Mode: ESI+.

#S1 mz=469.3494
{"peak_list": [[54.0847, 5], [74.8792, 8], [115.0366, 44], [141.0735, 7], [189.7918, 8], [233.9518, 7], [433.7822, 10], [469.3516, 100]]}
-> No annotation. RT = 7.3 min

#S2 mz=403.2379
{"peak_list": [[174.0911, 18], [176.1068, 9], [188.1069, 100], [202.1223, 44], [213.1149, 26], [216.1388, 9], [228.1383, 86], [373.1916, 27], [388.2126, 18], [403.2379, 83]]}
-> Best ion formula, uncertain: C26H31N2O2+. Estimated probability 0.88. RT = 7.4 min

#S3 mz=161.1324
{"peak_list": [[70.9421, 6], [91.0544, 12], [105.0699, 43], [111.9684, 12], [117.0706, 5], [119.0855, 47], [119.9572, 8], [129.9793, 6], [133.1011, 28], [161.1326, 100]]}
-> Composition C12H17+; not identified further. Estimated probability 1.00. RT = 7.6 min.
Chance of each structure for C12H18O [M+H-H2O]+: CC1(C)C2CC=C(C3(O)CC3)C1C2 (13%) | 2-ethenyl-6-ethylidenebicyclo[2.2.2]octan-2-ol, C=CC1(O)CC2CCC1C(=CC)C2 (8%) | none of these (79%)

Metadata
Organism: Mus musculus
MS platform: Q Exactive
Setting: normal light:dark cycle
Strain: C57BL/6N
Method: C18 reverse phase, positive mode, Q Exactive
Latitude and longitude as deposited: 40.10 N, 107.25 W
Time: day 48
Material: feces
Treatment: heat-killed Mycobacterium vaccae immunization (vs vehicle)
Social defeat: SHC
Data set: ONR Primary - Stool
MassIVE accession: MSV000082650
